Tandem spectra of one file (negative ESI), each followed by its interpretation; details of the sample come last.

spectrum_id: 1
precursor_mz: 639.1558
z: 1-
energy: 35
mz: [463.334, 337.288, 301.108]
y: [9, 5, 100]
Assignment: Ion formula C28H31O17-; adduct and structure open. Confidence 0.91. Retention time: 43.1 min.
Fragment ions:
- m/z 301.108 C17H17O5-

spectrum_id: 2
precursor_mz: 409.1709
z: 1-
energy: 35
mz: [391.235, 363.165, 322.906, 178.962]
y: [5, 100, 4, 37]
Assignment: Ion formula C17H29O11-; adduct and structure open. Confidence 0.92. Retention time: 25.5 min.
Fragment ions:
- m/z 363.165 C16H27O9- loss of CH2O2

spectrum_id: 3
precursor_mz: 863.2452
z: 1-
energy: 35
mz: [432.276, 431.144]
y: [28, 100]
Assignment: Ion C36H47O24-, likely [2M-H]- of C18H24O12; structure open. This ion alone may not settle the call. Confidence 0.91. Retention time: 29.7 min.
Fragment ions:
- m/z 431.144 C33H19O-

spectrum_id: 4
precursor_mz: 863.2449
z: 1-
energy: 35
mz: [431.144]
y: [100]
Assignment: Ion C36H47O24-, likely [2M-H]- of C18H24O12; structure open. This ion alone may not settle the call. Confidence 0.90. Retention time: 29.7 min.
Fragment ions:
- m/z 431.144 C33H19O-

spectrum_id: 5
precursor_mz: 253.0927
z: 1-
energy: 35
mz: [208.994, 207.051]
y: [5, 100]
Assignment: Ion formula C9H17O8-; adduct and structure open. Confidence 0.95. Retention time: 8.0 min.
Fragment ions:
- m/z 207.051 C7H11O7- loss of C2H6O
Structure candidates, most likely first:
- 27% OCC(O)COC1OC(CO)C(O)C(O)C1O as [M-H]-
- 7% 2-(alpha-galactosyl)glycerol, OCC(CO)OC1OC(CO)C(O)C(O)C1O as [M-H]-
- 3% Eleutheroside C, CCOC1OC(CO)C(O)C(O)C1O as [M+HCOO]-
- 63% none of these

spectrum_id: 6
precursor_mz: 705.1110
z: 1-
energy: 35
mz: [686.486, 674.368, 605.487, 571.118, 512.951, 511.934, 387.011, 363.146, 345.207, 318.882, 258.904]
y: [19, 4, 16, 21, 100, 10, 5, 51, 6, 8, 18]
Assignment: Precursor ion composition C28H32BrF2N2O12-; no structure assigned. Retention time: 15.9 min.
Fragment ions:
- m/z 512.951 C19H10BrF2NO9-•
- m/z 571.118 C25H32BrO10- loss of C3F2N2O2

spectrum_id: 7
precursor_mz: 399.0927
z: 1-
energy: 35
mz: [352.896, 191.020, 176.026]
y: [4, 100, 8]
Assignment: Ion formula probably C17H19O11-. Confidence 0.85. Retention time: 37.0 min.
Fragment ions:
- m/z 191.020 C6H7O7-

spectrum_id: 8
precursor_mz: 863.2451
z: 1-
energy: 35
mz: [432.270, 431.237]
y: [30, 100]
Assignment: Ion C36H47O24-, likely [2M-H]- of C18H24O12; structure open. This ion alone may not settle the call. Confidence 0.90. Retention time: 29.8 min.
Fragment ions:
- m/z 431.237 C32H31O-

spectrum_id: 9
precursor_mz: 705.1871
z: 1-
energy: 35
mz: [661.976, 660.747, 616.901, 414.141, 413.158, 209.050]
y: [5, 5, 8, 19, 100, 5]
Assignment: Ion C28H32F3N4O14-; neutral C28H33F3N4O14, RDBE 13; structure open. Retention time: 44.9 min.

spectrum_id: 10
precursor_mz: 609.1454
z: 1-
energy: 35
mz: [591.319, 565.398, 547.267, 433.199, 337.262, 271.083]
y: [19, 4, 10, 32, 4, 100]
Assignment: Ion formula C27H29O16-; adduct and structure open. Confidence 0.95. Retention time: 43.2 min.
Fragment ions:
- m/z 271.083 C12H15O7-
Structure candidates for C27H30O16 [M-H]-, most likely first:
- 30% RUTIN, CC1OC(OCC2OC(Oc3c(-c4ccc(O)c(O)c4)oc4cc(O)cc(O)c4c3=O)C(O)C(O)C2O)C(O)C(O)C1O
- 4% Cyanidin-3,5-di-O-glucoside, [O-]c1cc(-c2[o+]c3cc(O)cc(OC4OC(CO)C(O)C(O)C4O)c3cc2OC2OC(CO)C(O)C(O)C2O)ccc1O
- 66% none of these

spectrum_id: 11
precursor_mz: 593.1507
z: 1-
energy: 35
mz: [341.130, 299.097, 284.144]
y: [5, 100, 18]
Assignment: Ion formula C27H29O15-; adduct and structure open. Confidence 0.90. Retention time: 46.6 min.
Fragment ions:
- m/z 299.097 C10H19O10-

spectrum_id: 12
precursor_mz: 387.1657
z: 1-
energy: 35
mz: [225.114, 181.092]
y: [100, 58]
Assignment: Ion formula C18H27O9-; adduct and structure open. Confidence 0.98. Retention time: 44.3 min.
Fragment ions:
- m/z 225.114 C12H17O4- loss of C6H10O5

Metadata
Listed for the study as a whole: Petroselinum crispum, blank sample
Mass spectrometer: LTQ-FT (Thermo Fisher Scientific)
Sample metadata: treatment: cultivation shelf grown, 34S labeled; cultivar: Paramount; organism: Petroselinum crispum
Study: LC-MS analysis of parsley
